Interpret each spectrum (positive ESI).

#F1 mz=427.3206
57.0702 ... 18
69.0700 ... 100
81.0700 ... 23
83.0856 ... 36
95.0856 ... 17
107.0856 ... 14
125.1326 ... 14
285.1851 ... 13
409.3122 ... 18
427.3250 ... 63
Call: Fragments: 83.0856 C6H11+, 81.0700 C6H9+, 69.0700 C5H9+. Level 3: related to the [M+H]+ ion of Ergosterol peroxide, CC(C)C(C)C=CC(C)C1CCC2C1(C)CCC1C23C=CC2(CC(O)CCC12C)OO3, with -H2 (-2.0157 Da). (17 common, 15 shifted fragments) Ion C28H43O3+, neutral C28H42O3. The formula is firmer than the structure. RT = 7.3 min

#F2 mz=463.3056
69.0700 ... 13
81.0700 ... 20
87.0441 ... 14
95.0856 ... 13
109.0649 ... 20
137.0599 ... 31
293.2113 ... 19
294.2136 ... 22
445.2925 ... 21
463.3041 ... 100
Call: Fragments: 293.2113 C18H29O3+, 137.0599 C8H9O2+, 109.0649 C7H9O+, 81.0700 C6H9+. Ion formula C27H43O6+; adduct and structure open. Confidence 0.91. RT = 7.3 min.
Structure candidates for C27H42O6 [M+H]+, most likely first: CC1CCC2(OC1)OC1CC3C4COC(=O)C5CC(O)C(O)CC5(C)C4CCC3(C)C1C2C (0.07); CC1CCC2(OC1)OC1C(O)C3C4CC(=O)C5CC(O)C(O)CC5(C)C4CCC3(C)C1C2C (0.05); CC1CCC2(OC1)OC1CC3C4C(O)C=C5CC(O)CCC5(C)C4CC(O)C3(C)C1C2CO (0.04); something else (0.84)

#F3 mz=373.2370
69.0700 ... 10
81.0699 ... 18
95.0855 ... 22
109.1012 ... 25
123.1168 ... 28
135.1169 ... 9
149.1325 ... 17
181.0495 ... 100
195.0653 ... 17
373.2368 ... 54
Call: Ion formula C23H33O4+; adduct and structure open. Confidence 0.93. RT = 7.4 min

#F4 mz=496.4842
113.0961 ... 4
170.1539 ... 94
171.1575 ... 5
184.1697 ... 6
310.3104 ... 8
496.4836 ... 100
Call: Likely formula C30H61N3O2 ([M+H]+, ion C30H62N3O2+). Confidence 0.92. RT = 7.4 min.
Structure candidates for C30H61N3O2 [M+H]+, most likely first: CCCCCCCCCCCCCCCC(=O)NCCCCNCCCNC(=O)CCCCCC (in silico) (0.11); something else (0.89)

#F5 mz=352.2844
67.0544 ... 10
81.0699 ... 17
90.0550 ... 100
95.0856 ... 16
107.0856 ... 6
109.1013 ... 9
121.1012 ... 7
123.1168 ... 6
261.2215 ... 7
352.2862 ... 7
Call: [M+H]+ of FA 18:2 amide of alanine, C21H37NO3; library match, given at the level the spectrum supports. Double-bond position and branching are not determined. RT = 7.4 min

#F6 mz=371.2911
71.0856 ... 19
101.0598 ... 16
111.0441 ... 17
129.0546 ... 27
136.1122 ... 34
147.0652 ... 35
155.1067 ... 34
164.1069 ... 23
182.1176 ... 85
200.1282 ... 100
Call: Assigned ions: 200.1282 C10H18NO3+, 182.1176 C10H16NO2+. Ion formula C20H39N2O4+; adduct and structure open. Confidence 0.95. RT = 7.4 min

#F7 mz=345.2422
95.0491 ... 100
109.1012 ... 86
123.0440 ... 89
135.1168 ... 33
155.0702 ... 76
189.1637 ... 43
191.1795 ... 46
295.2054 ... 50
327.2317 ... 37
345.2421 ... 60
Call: Ion formula C22H33O3+; adduct and structure open. Class: Prenol lipids. Confidence 1.00. RT = 7.5 min

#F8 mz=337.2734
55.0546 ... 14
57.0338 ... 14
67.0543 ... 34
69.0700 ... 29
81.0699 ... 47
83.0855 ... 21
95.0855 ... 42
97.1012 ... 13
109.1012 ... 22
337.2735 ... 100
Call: Fragment formulas: 95.0855 C7H11+, 81.0699 C6H9+. Ion formula C21H37O3+; adduct and structure open. Confidence 1.00. RT = 7.5 min

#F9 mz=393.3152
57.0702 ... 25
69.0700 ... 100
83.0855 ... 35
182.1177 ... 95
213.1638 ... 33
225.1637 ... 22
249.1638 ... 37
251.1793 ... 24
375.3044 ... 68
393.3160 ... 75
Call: Ion formula C28H41O+; adduct and structure open. Confidence 0.96. RT = 7.5 min

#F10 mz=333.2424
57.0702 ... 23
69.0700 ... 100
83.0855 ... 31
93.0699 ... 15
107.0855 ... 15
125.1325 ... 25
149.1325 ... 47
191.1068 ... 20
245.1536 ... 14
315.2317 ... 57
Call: Assigned ions: 315.2317 C21H31O2+, 149.1325 C11H17+, 83.0855 C6H11+, 69.0700 C5H9+. Ion formula C21H33O3+; adduct and structure open. Confidence 1.00. RT = 7.6 min

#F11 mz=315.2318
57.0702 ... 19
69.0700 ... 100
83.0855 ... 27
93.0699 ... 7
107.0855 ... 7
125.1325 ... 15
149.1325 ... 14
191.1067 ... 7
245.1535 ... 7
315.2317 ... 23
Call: Ion formula C21H31O2+; adduct and structure open. Confidence 1.00. RT = 7.6 min

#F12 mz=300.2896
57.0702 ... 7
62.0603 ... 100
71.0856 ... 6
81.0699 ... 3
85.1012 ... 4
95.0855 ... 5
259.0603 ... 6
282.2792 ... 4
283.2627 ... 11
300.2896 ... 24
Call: Losses: H3N (ammonia) to 283.2627. Neutral formula C18H37NO2 ([M+H]+); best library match Palmitoylethanolamide, SMILES CCCCCCCCCCCCCCCC(=O)NCCO. The spectrum does not place double bonds or branches. RT = 7.6 min

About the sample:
Source: Alternaria
Acquired on: Q Exactive
Preparation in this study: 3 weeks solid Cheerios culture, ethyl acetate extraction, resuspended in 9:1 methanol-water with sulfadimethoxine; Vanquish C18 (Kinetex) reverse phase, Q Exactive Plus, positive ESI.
Material: fungal culture extract
Time: 3 weeks
Extract: ethyl acetate
Method: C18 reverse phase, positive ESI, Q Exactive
Dataset: Chemical and Genetic Fungal Diversity
